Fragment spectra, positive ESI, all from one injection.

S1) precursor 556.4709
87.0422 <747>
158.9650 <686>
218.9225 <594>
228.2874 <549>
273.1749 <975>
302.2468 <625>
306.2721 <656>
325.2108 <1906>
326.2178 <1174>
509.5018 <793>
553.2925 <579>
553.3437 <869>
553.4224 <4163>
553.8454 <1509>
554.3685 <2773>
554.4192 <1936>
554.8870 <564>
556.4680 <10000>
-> Unknown. tR 577 s.

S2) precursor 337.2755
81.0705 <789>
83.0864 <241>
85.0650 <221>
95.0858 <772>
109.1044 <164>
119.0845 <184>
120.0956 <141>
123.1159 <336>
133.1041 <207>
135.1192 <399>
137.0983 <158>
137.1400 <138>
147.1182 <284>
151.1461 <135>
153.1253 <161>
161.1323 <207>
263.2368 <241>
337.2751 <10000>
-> The ion is C21H37O3+. tR 401 s.
Peak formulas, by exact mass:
- 337.2751 C21H37O3+ precursor
- 263.2368 C18H31O+ loss of C3H6O2
- 161.1323 C12H17+
- 147.1182 C11H15+
- 95.0858 C7H11+
- 85.0650 C5H9O+
- 83.0864 C6H11+
- 81.0705 C6H9+

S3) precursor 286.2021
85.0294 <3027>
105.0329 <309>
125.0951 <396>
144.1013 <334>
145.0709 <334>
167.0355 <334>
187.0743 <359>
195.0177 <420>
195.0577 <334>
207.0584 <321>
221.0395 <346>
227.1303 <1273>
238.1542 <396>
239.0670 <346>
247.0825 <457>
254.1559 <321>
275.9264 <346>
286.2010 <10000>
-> CAR 8:1, C15H27NO4, [M+H]+; acylcarnitine by its class-specific fragments. Double-bond position and branching are not determined. tR 188 s.
Peak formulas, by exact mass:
- 286.2010 C15H28NO4+ precursor
- 227.1303 C12H19O4+ loss of C3H9N
- 85.0294 C4H5O2+

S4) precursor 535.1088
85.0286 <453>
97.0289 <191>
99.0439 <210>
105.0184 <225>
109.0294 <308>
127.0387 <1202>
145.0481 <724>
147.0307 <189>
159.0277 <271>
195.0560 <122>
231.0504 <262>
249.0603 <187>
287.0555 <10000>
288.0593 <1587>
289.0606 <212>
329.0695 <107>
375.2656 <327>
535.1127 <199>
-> The ion is C24H23O14+. tR 187 s.
Peak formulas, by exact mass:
- 535.1127 C24H23O14+ precursor
- 287.0555 C15H11O6+
- 127.0387 C6H7O3+
- 85.0286 C4H5O2+

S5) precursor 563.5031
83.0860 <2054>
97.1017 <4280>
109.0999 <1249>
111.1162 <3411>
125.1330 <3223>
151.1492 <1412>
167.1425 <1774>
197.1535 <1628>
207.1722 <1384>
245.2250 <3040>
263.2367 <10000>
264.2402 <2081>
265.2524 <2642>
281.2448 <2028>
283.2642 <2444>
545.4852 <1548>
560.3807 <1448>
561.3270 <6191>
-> The ion is C36H67O4+. Likely class: Fatty Acyls. tR 605 s.
Peak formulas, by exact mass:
- 283.2642 C18H35O2+
- 265.2524 C18H33O+
- 263.2367 C18H31O+
- 197.1535 C12H21O2+
- 151.1492 C11H19+
- 125.1330 C9H17+
- 97.1017 C7H13+
- 83.0860 C6H11+

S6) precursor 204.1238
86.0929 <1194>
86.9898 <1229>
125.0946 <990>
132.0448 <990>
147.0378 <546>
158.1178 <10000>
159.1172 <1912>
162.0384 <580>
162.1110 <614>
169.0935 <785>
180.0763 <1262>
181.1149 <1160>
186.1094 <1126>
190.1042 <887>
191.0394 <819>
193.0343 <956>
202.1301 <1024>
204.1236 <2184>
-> The ion is C9H18NO4+. tR 144 s.
Peak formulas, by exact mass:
- 204.1236 C9H18NO4+ precursor
- 158.1178 C8H16NO2+ loss of CH2O2

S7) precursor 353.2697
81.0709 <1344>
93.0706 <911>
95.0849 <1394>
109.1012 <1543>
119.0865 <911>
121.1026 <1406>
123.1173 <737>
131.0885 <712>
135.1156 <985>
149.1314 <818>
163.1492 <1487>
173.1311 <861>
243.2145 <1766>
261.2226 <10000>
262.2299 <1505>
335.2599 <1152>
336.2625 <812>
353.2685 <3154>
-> C21H37O4+; most likely C21H36O4 as [M+H]+. No structure assigned. Likely class: Fatty Acyls. tR 378 s.
Peak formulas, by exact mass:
- 353.2685 C21H37O4+ precursor
- 335.2599 C21H35O3+ loss of H2O
- 262.2299 C18H30O+•
- 261.2226 C18H29O+ loss of C3H8O3
- 163.1492 C12H19+
- 123.1173 C9H15+
- 121.1026 C9H13+
- 119.0865 C9H11+
- 109.1012 C8H13+
- 95.0849 C7H11+
- 93.0706 C7H9+
- 81.0709 C6H9+

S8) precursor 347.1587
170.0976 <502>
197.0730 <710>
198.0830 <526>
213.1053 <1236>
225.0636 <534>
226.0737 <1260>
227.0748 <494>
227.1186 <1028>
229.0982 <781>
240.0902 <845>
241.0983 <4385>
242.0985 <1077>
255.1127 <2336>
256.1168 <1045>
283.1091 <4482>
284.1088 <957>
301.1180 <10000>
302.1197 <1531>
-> C18H23N2O5+; most likely C18H22N2O5 as [M+H]+. No structure assigned. tR 212 s.
Peak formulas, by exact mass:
- 301.1180 C16H17N2O4+ loss of C2H6O
- 283.1091 C16H15N2O3+ loss of C2H8O2
- 255.1127 C15H15N2O2+ loss of C3H8O3
- 241.0983 C14H13N2O2+
- 229.0982 C13H13N2O2+
- 227.1186 C14H15N2O+
- 226.0737 C10H12NO5+
- 197.0730 C12H9N2O+
- 170.0976 C12H12N+

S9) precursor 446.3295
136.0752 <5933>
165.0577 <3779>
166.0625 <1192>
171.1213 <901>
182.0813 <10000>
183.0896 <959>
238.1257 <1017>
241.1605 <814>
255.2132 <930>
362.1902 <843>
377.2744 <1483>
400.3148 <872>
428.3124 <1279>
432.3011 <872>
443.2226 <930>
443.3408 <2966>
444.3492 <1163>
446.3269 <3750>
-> The ion is C27H44NO4+. tR 412 s.
Peak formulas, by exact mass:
- 446.3269 C27H44NO4+ precursor
- 377.2744 C26H35NO+•
- 255.2132 C19H27+
- 241.1605 C17H21O+
- 182.0813 C9H12NO3+
- 165.0577 C12H7N+•

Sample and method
Source: Homo sapiens
MS platform: impact
Preparation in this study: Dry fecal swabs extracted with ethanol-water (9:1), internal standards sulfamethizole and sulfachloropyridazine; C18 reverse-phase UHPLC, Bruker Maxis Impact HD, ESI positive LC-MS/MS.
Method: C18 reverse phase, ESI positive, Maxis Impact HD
Time: day 24
Clinical group: healthy
Material: feces
Extract: ethanol-water (9:1)
Study: Malawi Legume Study
Keywords: Stool, metabolomics
